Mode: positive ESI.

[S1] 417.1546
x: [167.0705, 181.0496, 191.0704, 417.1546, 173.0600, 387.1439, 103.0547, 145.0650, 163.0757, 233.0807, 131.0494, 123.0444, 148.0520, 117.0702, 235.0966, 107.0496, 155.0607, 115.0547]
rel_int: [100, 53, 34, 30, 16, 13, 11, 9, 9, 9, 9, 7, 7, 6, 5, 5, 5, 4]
The ion is C22H25O8+. Likely class: Furanoid lignans. CE 27.5.
Peak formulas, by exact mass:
- m/z 103.0547 C8H7+
- m/z 107.0496 C7H7O+
- m/z 115.0547 C9H7+
- m/z 117.0702 C9H9+
- m/z 123.0444 C7H7O2+
- m/z 131.0494 C9H7O+
- m/z 145.0650 C10H9O+
- m/z 163.0757 C10H11O2+
- m/z 167.0705 C9H11O3+
- m/z 173.0600 C11H9O2+
- m/z 181.0496 C9H9O4+
- m/z 191.0704 C11H11O3+
- m/z 233.0807 C13H13O4+
- m/z 235.0966 C13H15O4+
- m/z 387.1439 C21H23O7+
- m/z 417.1546 C22H25O8+ (precursor)

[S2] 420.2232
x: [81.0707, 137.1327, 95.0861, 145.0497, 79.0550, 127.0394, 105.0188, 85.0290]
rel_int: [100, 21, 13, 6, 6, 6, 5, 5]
C19H34NO9+; most likely C19H30O9 as [M+NH4]+. No structure assigned. CE 27.5.
Ranked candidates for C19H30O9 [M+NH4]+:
- C=CC(C)(CCC=C(C)C)OC1OC(COC(=O)CC(=O)O)C(O)C(O)C1O (44%)
- CC(C)=CCCC(C)=CCOC1OC(COC(=O)CC(=O)O)C(O)C(O)C1O (33%)
- none of these (23%)
Peak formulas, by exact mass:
- m/z 79.0550 C6H7+
- m/z 81.0707 C6H9+
- m/z 85.0290 C4H5O2+
- m/z 95.0861 C7H11+
- m/z 105.0188 C3H5O4+
- m/z 127.0394 C6H7O3+
- m/z 137.1327 C10H17+
- m/z 145.0497 C6H9O4+

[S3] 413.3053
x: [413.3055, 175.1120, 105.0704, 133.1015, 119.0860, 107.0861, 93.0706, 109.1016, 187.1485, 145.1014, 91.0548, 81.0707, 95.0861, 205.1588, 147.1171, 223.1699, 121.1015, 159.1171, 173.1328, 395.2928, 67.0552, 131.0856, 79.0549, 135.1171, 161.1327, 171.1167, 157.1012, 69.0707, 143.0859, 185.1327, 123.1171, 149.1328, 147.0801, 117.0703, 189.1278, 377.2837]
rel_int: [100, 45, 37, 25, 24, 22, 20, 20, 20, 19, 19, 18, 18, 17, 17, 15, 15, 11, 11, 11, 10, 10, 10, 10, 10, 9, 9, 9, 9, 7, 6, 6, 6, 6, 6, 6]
The ion is C27H41O3+. CE 27.5.
Peak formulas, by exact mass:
- m/z 67.0552 C5H7+
- m/z 69.0707 C5H9+
- m/z 79.0549 C6H7+
- m/z 81.0707 C6H9+
- m/z 91.0548 C7H7+
- m/z 93.0706 C7H9+
- m/z 95.0861 C7H11+
- m/z 105.0704 C8H9+
- m/z 107.0861 C8H11+
- m/z 109.1016 C8H13+
- m/z 117.0703 C9H9+
- m/z 119.0860 C9H11+
- m/z 121.1015 C9H13+
- m/z 123.1171 C9H15+
- m/z 131.0856 C10H11+
- m/z 133.1015 C10H13+
- m/z 135.1171 C10H15+
- m/z 143.0859 C11H11+
- m/z 145.1014 C11H13+
- m/z 147.0801 C10H11O+
- m/z 147.1171 C11H15+
- m/z 149.1328 C11H17+
- m/z 157.1012 C12H13+
- m/z 159.1171 C12H15+
- m/z 161.1327 C12H17+
- m/z 171.1167 C13H15+
- m/z 173.1328 C13H17+
- m/z 175.1120 C12H15O+
- m/z 185.1327 C14H17+
- m/z 187.1485 C14H19+
- m/z 189.1278 C13H17O+
- m/z 205.1588 C14H21O+
- m/z 223.1699 C14H23O2+
- m/z 377.2837 C27H37O+
- m/z 413.3055 C27H41O3+ (precursor)

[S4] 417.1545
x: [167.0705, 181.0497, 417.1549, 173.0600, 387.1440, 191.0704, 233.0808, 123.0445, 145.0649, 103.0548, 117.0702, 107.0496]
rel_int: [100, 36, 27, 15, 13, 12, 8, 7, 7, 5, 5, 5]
The ion is C22H25O8+. CE 27.5.
Ranked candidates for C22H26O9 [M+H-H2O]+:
- Ciwujiatone, COc1cc(C(=O)C2COC(c3cc(OC)c(O)c(OC)c3)C2CO)cc(OC)c1O (34%)
- none of these (66%)
Peak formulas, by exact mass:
- m/z 103.0548 C8H7+
- m/z 107.0496 C7H7O+
- m/z 117.0702 C9H9+
- m/z 123.0445 C7H7O2+
- m/z 145.0649 C10H9O+
- m/z 167.0705 C9H11O3+
- m/z 173.0600 C11H9O2+
- m/z 181.0497 C9H9O4+
- m/z 191.0704 C11H11O3+
- m/z 233.0808 C13H13O4+
- m/z 387.1440 C21H23O7+
- m/z 417.1549 C22H25O8+ (precursor)

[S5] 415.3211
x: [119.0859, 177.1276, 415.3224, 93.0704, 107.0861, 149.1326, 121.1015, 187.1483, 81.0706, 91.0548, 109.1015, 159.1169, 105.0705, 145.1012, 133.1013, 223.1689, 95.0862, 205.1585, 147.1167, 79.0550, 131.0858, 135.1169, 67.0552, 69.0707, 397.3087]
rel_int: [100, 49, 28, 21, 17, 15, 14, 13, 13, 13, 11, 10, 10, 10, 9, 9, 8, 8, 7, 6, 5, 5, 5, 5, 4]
The ion is C27H43O3+. CE 27.5.
Peak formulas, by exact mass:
- m/z 67.0552 C5H7+
- m/z 69.0707 C5H9+
- m/z 79.0550 C6H7+
- m/z 81.0706 C6H9+
- m/z 91.0548 C7H7+
- m/z 93.0704 C7H9+
- m/z 95.0862 C7H11+
- m/z 105.0705 C8H9+
- m/z 107.0861 C8H11+
- m/z 109.1015 C8H13+
- m/z 119.0859 C9H11+
- m/z 121.1015 C9H13+
- m/z 131.0858 C10H11+
- m/z 133.1013 C10H13+
- m/z 135.1169 C10H15+
- m/z 145.1012 C11H13+
- m/z 147.1167 C11H15+
- m/z 149.1326 C11H17+
- m/z 159.1169 C12H15+
- m/z 177.1276 C12H17O+
- m/z 187.1483 C14H19+
- m/z 205.1585 C14H21O+
- m/z 223.1689 C14H23O2+
- m/z 415.3224 C27H43O3+ (precursor)

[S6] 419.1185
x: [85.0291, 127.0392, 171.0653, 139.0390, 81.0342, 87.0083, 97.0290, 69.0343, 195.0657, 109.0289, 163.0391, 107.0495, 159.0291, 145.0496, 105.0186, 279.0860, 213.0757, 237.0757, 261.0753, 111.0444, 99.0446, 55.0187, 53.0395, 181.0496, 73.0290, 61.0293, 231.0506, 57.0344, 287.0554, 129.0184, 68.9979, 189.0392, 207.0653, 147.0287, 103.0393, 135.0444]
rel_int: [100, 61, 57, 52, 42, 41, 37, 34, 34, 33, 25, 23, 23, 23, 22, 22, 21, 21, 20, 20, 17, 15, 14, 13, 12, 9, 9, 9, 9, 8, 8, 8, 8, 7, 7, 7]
The ion is C17H23O12+. Likely class: Organooxygen compounds. CE 27.5.
Peak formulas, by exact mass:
- m/z 53.0395 C4H5+
- m/z 55.0187 C3H3O+
- m/z 57.0344 C3H5O+
- m/z 61.0293 C2H5O2+
- m/z 68.9979 C3HO2+
- m/z 69.0343 C4H5O+
- m/z 73.0290 C3H5O2+
- m/z 81.0342 C5H5O+
- m/z 85.0291 C4H5O2+
- m/z 87.0083 C3H3O3+
- m/z 97.0290 C5H5O2+
- m/z 99.0446 C5H7O2+
- m/z 103.0393 C4H7O3+
- m/z 105.0186 C3H5O4+
- m/z 107.0495 C7H7O+
- m/z 109.0289 C6H5O2+
- m/z 111.0444 C6H7O2+
- m/z 127.0392 C6H7O3+
- m/z 129.0184 C5H5O4+
- m/z 135.0444 C8H7O2+
- m/z 139.0390 C7H7O3+
- m/z 145.0496 C6H9O4+
- m/z 147.0287 C5H7O5+
- m/z 159.0291 C6H7O5+
- m/z 163.0391 C9H7O3+
- m/z 171.0653 C8H11O4+
- m/z 181.0496 C9H9O4+
- m/z 189.0392 C7H9O6+
- m/z 195.0657 C10H11O4+
- m/z 207.0653 C11H11O4+
- m/z 213.0757 C10H13O5+
- m/z 231.0506 C9H11O7+
- m/z 237.0757 C12H13O5+
- m/z 261.0753 C14H13O5+
- m/z 279.0860 C14H15O6+
- m/z 287.0554 C15H11O6+

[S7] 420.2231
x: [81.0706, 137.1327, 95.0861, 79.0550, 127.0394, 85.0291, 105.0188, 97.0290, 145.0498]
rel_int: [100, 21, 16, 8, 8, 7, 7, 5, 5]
C19H34NO9+; most likely C19H30O9 as [M+NH4]+. No structure assigned. CE 27.5.
Ranked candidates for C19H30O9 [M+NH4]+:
- C=CC(C)(CCC=C(C)C)OC1OC(COC(=O)CC(=O)O)C(O)C(O)C1O (44%)
- CC(C)=CCCC(C)=CCOC1OC(COC(=O)CC(=O)O)C(O)C(O)C1O (33%)
- none of these (23%)
Peak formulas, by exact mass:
- m/z 79.0550 C6H7+
- m/z 81.0706 C6H9+
- m/z 85.0291 C4H5O2+
- m/z 95.0861 C7H11+
- m/z 97.0290 C5H5O2+
- m/z 105.0188 C3H5O4+
- m/z 127.0394 C6H7O3+
- m/z 137.1327 C10H17+
- m/z 145.0498 C6H9O4+

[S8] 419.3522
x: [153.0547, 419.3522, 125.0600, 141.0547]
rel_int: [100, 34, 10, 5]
C27H47O3+; most likely C27H46O3 as [M+H]+. No structure assigned. CE 27.5.
Ranked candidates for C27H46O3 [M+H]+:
- CCCCCCCCCCCCCCCCCCCCC1=CC(=O)C=C(OC)C1=O (in silico) (8%)
- COc1c(O)cc(O)cc1CCC(C)CCCC(C)CCCC(C)CCC=C(C)C (4%)
- none of these (88%)
Peak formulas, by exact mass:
- m/z 125.0600 C7H9O2+
- m/z 141.0547 C7H9O3+
- m/z 153.0547 C8H9O3+
- m/z 419.3522 C27H47O3+ (precursor)

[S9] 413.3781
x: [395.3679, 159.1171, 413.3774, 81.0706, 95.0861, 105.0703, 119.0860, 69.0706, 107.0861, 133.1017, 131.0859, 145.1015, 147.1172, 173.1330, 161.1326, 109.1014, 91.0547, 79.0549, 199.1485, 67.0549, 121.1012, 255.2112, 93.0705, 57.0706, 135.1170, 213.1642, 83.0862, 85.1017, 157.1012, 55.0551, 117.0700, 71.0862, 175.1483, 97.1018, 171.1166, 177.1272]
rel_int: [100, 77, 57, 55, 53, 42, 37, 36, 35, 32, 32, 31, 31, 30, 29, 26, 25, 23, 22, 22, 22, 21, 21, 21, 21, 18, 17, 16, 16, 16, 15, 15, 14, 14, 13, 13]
The ion is C29H49O+. Likely class: Steroids and steroid derivatives. CE 27.5.
Peak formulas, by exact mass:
- m/z 55.0551 C4H7+
- m/z 57.0706 C4H9+
- m/z 67.0549 C5H7+
- m/z 69.0706 C5H9+
- m/z 71.0862 C5H11+
- m/z 79.0549 C6H7+
- m/z 81.0706 C6H9+
- m/z 83.0862 C6H11+
- m/z 85.1017 C6H13+
- m/z 91.0547 C7H7+
- m/z 93.0705 C7H9+
- m/z 95.0861 C7H11+
- m/z 97.1018 C7H13+
- m/z 105.0703 C8H9+
- m/z 107.0861 C8H11+
- m/z 109.1014 C8H13+
- m/z 117.0700 C9H9+
- m/z 119.0860 C9H11+
- m/z 121.1012 C9H13+
- m/z 131.0859 C10H11+
- m/z 133.1017 C10H13+
- m/z 135.1170 C10H15+
- m/z 145.1015 C11H13+
- m/z 147.1172 C11H15+
- m/z 157.1012 C12H13+
- m/z 159.1171 C12H15+
- m/z 161.1326 C12H17+
- m/z 171.1166 C13H15+
- m/z 173.1330 C13H17+
- m/z 175.1483 C13H19+
- m/z 177.1272 C12H17O+
- m/z 199.1485 C15H19+
- m/z 213.1642 C16H21+
- m/z 255.2112 C19H27+
- m/z 395.3679 C29H47+
- m/z 413.3774 C29H49O+ (precursor)

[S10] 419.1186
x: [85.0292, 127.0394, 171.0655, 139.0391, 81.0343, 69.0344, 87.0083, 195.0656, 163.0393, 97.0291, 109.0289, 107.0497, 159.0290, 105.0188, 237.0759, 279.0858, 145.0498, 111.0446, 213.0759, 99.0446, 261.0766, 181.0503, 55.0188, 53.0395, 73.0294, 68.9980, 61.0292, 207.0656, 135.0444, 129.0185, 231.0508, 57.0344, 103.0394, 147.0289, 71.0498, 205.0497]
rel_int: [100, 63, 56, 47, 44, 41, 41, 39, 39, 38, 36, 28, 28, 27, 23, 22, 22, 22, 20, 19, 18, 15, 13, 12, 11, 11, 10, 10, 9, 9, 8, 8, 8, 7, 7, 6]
C17H23O12+; most likely C17H22O12 as [M+H]+. No structure assigned. Likely class: Organooxygen compounds. CE 27.5.
Ranked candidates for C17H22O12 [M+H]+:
- COc1cc(OC2OC(COC(=O)CC(=O)O)C(O)C(O)C2O)cc(OC)c1O (in silico) (19%)
- none of these (81%)
Peak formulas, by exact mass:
- m/z 53.0395 C4H5+
- m/z 55.0188 C3H3O+
- m/z 57.0344 C3H5O+
- m/z 61.0292 C2H5O2+
- m/z 68.9980 C3HO2+
- m/z 69.0344 C4H5O+
- m/z 71.0498 C4H7O+
- m/z 73.0294 C3H5O2+
- m/z 81.0343 C5H5O+
- m/z 85.0292 C4H5O2+
- m/z 87.0083 C3H3O3+
- m/z 97.0291 C5H5O2+
- m/z 99.0446 C5H7O2+
- m/z 103.0394 C4H7O3+
- m/z 105.0188 C3H5O4+
- m/z 107.0497 C7H7O+
- m/z 109.0289 C6H5O2+
- m/z 111.0446 C6H7O2+
- m/z 127.0394 C6H7O3+
- m/z 129.0185 C5H5O4+
- m/z 135.0444 C8H7O2+
- m/z 139.0391 C7H7O3+
- m/z 145.0498 C6H9O4+
- m/z 147.0289 C5H7O5+
- m/z 159.0290 C6H7O5+
- m/z 163.0393 C9H7O3+
- m/z 171.0655 C8H11O4+
- m/z 181.0503 C9H9O4+
- m/z 195.0656 C10H11O4+
- m/z 205.0497 C11H9O4+
- m/z 207.0656 C11H11O4+
- m/z 213.0759 C10H13O5+
- m/z 231.0508 C9H11O7+
- m/z 237.0759 C12H13O5+
- m/z 261.0766 C14H13O5+

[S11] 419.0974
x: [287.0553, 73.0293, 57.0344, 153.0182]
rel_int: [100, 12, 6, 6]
Neutral formula C20H18O10 ([M+H]+); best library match Kaempferol-3-O-arabinoside, SMILES O=c1c(OC2OCC(O)C(O)C2O)c(-c2ccc(O)cc2)oc2cc(O)cc(O)c12. The isomer Juglanin (O=c1c(OC2OC(CO)C(O)C2O)c(-c2ccc(O)cc2)oc2cc(O)cc(O)c12) fits about as well. CE 27.5.
Peak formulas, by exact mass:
- m/z 73.0293 C3H5O2+
- m/z 153.0182 C7H5O4+
- m/z 287.0553 C15H11O6+

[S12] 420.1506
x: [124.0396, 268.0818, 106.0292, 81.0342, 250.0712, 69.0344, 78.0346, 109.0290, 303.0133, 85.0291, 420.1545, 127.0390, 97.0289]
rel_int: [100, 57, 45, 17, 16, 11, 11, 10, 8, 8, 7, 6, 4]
C17H26NO11+; most likely C17H25NO11 as [M+H]+. No structure assigned. Likely class: Fatty Acyls. CE 27.5.
Ranked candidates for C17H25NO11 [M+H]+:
- O=C(OCC1OC(OCC(O)C(O)C(O)CO)C(O)C(O)C1O)c1cccnc1 (in silico) (16%)
- O=C(OCC1OC(OC(C(O)CO)C(O)CO)C(O)C(O)C1O)c1cccnc1 (in silico) (3%)
- O=C(OCC1OC(OC(CO)C(O)C(O)CO)C(O)C(O)C1O)c1cccnc1 (in silico) (3%)
- none of these (78%)
Peak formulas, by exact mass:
- m/z 69.0344 C4H5O+
- m/z 78.0346 C5H4N+
- m/z 81.0342 C5H5O+
- m/z 85.0291 C4H5O2+
- m/z 97.0289 C5H5O2+
- m/z 106.0292 C6H4NO+
- m/z 109.0290 C6H5O2+
- m/z 124.0396 C6H6NO2+
- m/z 127.0390 C6H7O3+
- m/z 268.0818 C12H14NO6+
- m/z 420.1545 C17H26NO11+ (precursor)

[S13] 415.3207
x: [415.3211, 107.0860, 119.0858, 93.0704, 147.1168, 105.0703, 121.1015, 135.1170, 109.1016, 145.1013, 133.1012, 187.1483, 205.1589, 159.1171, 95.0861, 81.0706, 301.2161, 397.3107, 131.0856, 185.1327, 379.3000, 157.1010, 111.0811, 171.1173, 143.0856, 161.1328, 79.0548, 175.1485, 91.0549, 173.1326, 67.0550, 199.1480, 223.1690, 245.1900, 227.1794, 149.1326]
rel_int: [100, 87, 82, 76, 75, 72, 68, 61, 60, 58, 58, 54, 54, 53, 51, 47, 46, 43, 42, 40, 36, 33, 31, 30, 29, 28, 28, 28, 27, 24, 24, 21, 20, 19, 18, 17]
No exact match. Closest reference: Asiatic Acid, CC1CCC2(C(=O)O)CCC3(C)C(=CCC4C5(C)CC(O)C(O)C(C)(CO)C5CCC43C)C2C1C ([M+H-H2O]+ 471.3469), shifted by -56.0262 (-C3H4O). 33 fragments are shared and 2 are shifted. That gives C27H43O3+. Treat the relationship as a lead only. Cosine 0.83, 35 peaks. CE 27.5.
Peak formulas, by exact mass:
- m/z 67.0550 C5H7+
- m/z 79.0548 C6H7+
- m/z 81.0706 C6H9+
- m/z 91.0549 C7H7+
- m/z 93.0704 C7H9+
- m/z 95.0861 C7H11+
- m/z 105.0703 C8H9+
- m/z 107.0860 C8H11+
- m/z 109.1016 C8H13+
- m/z 119.0858 C9H11+
- m/z 121.1015 C9H13+
- m/z 131.0856 C10H11+
- m/z 133.1012 C10H13+
- m/z 135.1170 C10H15+
- m/z 143.0856 C11H11+
- m/z 145.1013 C11H13+
- m/z 147.1168 C11H15+
- m/z 149.1326 C11H17+
- m/z 157.1010 C12H13+
- m/z 159.1171 C12H15+
- m/z 161.1328 C12H17+
- m/z 171.1173 C13H15+
- m/z 173.1326 C13H17+
- m/z 175.1485 C13H19+
- m/z 187.1483 C14H19+
- m/z 199.1480 C15H19+
- m/z 205.1589 C14H21O+
- m/z 379.3000 C27H39O+
- m/z 397.3107 C27H41O2+
- m/z 415.3211 C27H43O3+ (precursor)

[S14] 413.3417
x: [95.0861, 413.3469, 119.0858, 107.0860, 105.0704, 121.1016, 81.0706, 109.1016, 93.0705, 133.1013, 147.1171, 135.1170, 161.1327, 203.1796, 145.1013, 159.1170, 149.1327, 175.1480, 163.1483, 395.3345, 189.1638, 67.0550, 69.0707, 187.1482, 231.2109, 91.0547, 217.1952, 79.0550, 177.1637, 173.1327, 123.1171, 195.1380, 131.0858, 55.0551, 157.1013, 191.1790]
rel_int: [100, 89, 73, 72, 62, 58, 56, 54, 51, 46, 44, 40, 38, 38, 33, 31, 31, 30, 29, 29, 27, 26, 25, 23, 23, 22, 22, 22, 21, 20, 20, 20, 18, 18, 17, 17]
Level 3: related to the [M+H-2H2O]+ ion of Protopanaxatriol, CC(C)=CCCC(C)(O)C1CCC2(C)C1C(O)CC1C3(C)CCC(O)C(C)(C)C3C(O)CC12C, with -C2H4 (-28.0313 Da). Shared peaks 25, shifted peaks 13. Ion formula C28H45O2+. The link is tentative. CE 27.5.
Peak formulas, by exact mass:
- m/z 55.0551 C4H7+
- m/z 67.0550 C5H7+
- m/z 69.0707 C5H9+
- m/z 79.0550 C6H7+
- m/z 81.0706 C6H9+
- m/z 91.0547 C7H7+
- m/z 93.0705 C7H9+
- m/z 95.0861 C7H11+
- m/z 105.0704 C8H9+
- m/z 107.0860 C8H11+
- m/z 109.1016 C8H13+
- m/z 119.0858 C9H11+
- m/z 121.1016 C9H13+
- m/z 123.1171 C9H15+
- m/z 131.0858 C10H11+
- m/z 133.1013 C10H13+
- m/z 135.1170 C10H15+
- m/z 145.1013 C11H13+
- m/z 147.1171 C11H15+
- m/z 149.1327 C11H17+
- m/z 157.1013 C12H13+
- m/z 159.1170 C12H15+
- m/z 161.1327 C12H17+
- m/z 163.1483 C12H19+
- m/z 173.1327 C13H17+
- m/z 175.1480 C13H19+
- m/z 177.1637 C13H21+
- m/z 187.1482 C14H19+
- m/z 189.1638 C14H21+
- m/z 191.1790 C14H23+
- m/z 203.1796 C15H23+
- m/z 217.1952 C16H25+
- m/z 413.3469 C28H45O2+ (precursor)

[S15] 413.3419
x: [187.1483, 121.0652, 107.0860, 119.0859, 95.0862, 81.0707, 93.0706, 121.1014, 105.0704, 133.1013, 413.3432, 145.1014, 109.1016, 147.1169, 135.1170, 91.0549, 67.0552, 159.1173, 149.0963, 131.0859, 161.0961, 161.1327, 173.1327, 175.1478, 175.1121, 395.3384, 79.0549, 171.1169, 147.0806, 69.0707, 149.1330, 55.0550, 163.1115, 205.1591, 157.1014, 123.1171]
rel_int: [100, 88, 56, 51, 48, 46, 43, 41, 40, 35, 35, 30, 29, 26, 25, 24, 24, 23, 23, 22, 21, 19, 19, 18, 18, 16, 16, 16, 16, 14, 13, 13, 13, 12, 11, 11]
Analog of Oleanolic acid (CC1(C)CCC2(C(=O)O)CCC3(C)C(=CCC4C5(C)CCC(O)C(C)(C)C5CCC43C)C2C1); mass difference -44.0262, -C2H4O. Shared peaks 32, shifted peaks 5. Formula C28H44O2, [M+H]+. The scaffold is a hypothesis. CE 27.5.
Peak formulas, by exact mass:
- m/z 55.0550 C4H7+
- m/z 67.0552 C5H7+
- m/z 69.0707 C5H9+
- m/z 79.0549 C6H7+
- m/z 81.0707 C6H9+
- m/z 91.0549 C7H7+
- m/z 93.0706 C7H9+
- m/z 95.0862 C7H11+
- m/z 105.0704 C8H9+
- m/z 107.0860 C8H11+
- m/z 109.1016 C8H13+
- m/z 119.0859 C9H11+
- m/z 121.0652 C8H9O+
- m/z 121.1014 C9H13+
- m/z 123.1171 C9H15+
- m/z 131.0859 C10H11+
- m/z 133.1013 C10H13+
- m/z 135.1170 C10H15+
- m/z 145.1014 C11H13+
- m/z 147.0806 C10H11O+
- m/z 147.1169 C11H15+
- m/z 149.0963 C10H13O+
- m/z 149.1330 C11H17+
- m/z 157.1014 C12H13+
- m/z 159.1173 C12H15+
- m/z 161.0961 C11H13O+
- m/z 161.1327 C12H17+
- m/z 171.1169 C13H15+
- m/z 173.1327 C13H17+
- m/z 175.1121 C12H15O+
- m/z 175.1478 C13H19+
- m/z 187.1483 C14H19+
- m/z 413.3432 C28H45O2+ (precursor)

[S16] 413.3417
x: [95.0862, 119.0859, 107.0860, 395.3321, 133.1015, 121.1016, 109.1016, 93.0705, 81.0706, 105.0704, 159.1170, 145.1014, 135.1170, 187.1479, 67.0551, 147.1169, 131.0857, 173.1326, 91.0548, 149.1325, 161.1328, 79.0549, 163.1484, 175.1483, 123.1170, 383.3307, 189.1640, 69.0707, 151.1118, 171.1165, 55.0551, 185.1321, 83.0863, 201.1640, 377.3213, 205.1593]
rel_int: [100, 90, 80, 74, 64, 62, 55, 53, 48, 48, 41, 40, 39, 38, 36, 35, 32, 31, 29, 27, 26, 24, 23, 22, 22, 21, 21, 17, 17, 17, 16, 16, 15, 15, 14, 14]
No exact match. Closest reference: Allobetulin, CC1(C)CCC23CCC4(C)C(CCC5C6(C)CCC(O)C(C)(C)C6CCC54C)C2C1OC3 ([M+H]+ 443.3884), shifted by -30.0470 (-C2H6). (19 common, 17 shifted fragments) Likely C28H44O2, observed as [M+H]+. The scaffold is a hypothesis. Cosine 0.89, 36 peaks. CE 27.5.
Peak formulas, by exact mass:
- m/z 55.0551 C4H7+
- m/z 67.0551 C5H7+
- m/z 69.0707 C5H9+
- m/z 79.0549 C6H7+
- m/z 81.0706 C6H9+
- m/z 83.0863 C6H11+
- m/z 91.0548 C7H7+
- m/z 93.0705 C7H9+
- m/z 95.0862 C7H11+
- m/z 105.0704 C8H9+
- m/z 107.0860 C8H11+
- m/z 109.1016 C8H13+
- m/z 119.0859 C9H11+
- m/z 121.1016 C9H13+
- m/z 123.1170 C9H15+
- m/z 131.0857 C10H11+
- m/z 133.1015 C10H13+
- m/z 135.1170 C10H15+
- m/z 145.1014 C11H13+
- m/z 147.1169 C11H15+
- m/z 149.1325 C11H17+
- m/z 159.1170 C12H15+
- m/z 161.1328 C12H17+
- m/z 163.1484 C12H19+
- m/z 171.1165 C13H15+
- m/z 173.1326 C13H17+
- m/z 175.1483 C13H19+
- m/z 185.1321 C14H17+
- m/z 187.1479 C14H19+
- m/z 189.1640 C14H21+
- m/z 201.1640 C15H21+
- m/z 205.1593 C14H21O+
- m/z 377.3213 C28H41+
- m/z 383.3307 C27H43O+
- m/z 395.3321 C28H43O+

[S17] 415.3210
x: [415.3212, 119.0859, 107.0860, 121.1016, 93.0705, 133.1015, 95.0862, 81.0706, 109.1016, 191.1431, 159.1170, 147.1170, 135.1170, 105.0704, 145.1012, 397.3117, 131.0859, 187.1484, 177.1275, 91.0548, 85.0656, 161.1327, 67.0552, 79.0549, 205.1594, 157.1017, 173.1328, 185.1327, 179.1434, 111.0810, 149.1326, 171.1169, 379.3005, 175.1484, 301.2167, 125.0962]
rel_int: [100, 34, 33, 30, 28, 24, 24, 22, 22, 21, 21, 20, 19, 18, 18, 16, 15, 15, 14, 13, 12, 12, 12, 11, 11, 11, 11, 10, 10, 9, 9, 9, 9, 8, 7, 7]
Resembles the [M+H-H2O]+ spectrum of Asiatic Acid (CC1CCC2(C(=O)O)CCC3(C)C(=CCC4C5(C)CC(O)C(O)C(C)(CO)C5CCC43C)C2C1C, m/z 471.3469); the precursor differs by -C3H4O. (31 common, 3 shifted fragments) That gives C27H43O3+. The link is tentative. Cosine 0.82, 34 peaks. CE 27.5.
Peak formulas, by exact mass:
- m/z 67.0552 C5H7+
- m/z 79.0549 C6H7+
- m/z 81.0706 C6H9+
- m/z 91.0548 C7H7+
- m/z 93.0705 C7H9+
- m/z 95.0862 C7H11+
- m/z 105.0704 C8H9+
- m/z 107.0860 C8H11+
- m/z 109.1016 C8H13+
- m/z 119.0859 C9H11+
- m/z 121.1016 C9H13+
- m/z 125.0962 C8H13O+
- m/z 131.0859 C10H11+
- m/z 133.1015 C10H13+
- m/z 135.1170 C10H15+
- m/z 145.1012 C11H13+
- m/z 147.1170 C11H15+
- m/z 149.1326 C11H17+
- m/z 157.1017 C12H13+
- m/z 159.1170 C12H15+
- m/z 161.1327 C12H17+
- m/z 171.1169 C13H15+
- m/z 173.1328 C13H17+
- m/z 175.1484 C13H19+
- m/z 187.1484 C14H19+
- m/z 191.1431 C13H19O+
- m/z 205.1594 C14H21O+
- m/z 379.3005 C27H39O+
- m/z 397.3117 C27H41O2+
- m/z 415.3212 C27H43O3+ (precursor)

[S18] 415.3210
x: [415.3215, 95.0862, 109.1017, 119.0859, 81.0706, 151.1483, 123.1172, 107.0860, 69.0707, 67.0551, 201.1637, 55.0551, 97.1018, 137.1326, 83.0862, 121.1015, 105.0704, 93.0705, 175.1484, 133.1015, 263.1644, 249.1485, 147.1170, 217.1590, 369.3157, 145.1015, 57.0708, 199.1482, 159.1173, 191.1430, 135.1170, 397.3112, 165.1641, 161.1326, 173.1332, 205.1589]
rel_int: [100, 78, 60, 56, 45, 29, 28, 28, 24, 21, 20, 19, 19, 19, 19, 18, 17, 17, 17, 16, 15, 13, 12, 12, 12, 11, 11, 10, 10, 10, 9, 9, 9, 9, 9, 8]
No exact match. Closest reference: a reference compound, C=C(C)C1CCC2(COC(C)=O)CCC3(C)C(CCC4C5(C)CCC(=O)C(C)(C)C5CCC43C)C12 ([M+H]+ 483.3833), shifted by -68.0626 (-C5H8). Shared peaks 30, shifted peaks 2. Likely C27H42O3, observed as [M+H]+. Treat the relationship as a lead only. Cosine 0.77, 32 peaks. CE 27.5.
Peak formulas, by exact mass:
- m/z 55.0551 C4H7+
- m/z 57.0708 C4H9+
- m/z 67.0551 C5H7+
- m/z 69.0707 C5H9+
- m/z 81.0706 C6H9+
- m/z 83.0862 C6H11+
- m/z 93.0705 C7H9+
- m/z 95.0862 C7H11+
- m/z 105.0704 C8H9+
- m/z 107.0860 C8H11+
- m/z 109.1017 C8H13+
- m/z 119.0859 C9H11+
- m/z 121.1015 C9H13+
- m/z 123.1172 C9H15+
- m/z 133.1015 C10H13+
- m/z 135.1170 C10H15+
- m/z 137.1326 C10H17+
- m/z 145.1015 C11H13+
- m/z 147.1170 C11H15+
- m/z 159.1173 C12H15+
- m/z 161.1326 C12H17+
- m/z 173.1332 C13H17+
- m/z 175.1484 C13H19+
- m/z 199.1482 C15H19+
- m/z 201.1637 C15H21+
- m/z 397.3112 C27H41O2+
- m/z 415.3215 C27H43O3+ (precursor)

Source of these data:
Source given for the study: Rosa multiflora
Acquired on: Q Exactive
Title: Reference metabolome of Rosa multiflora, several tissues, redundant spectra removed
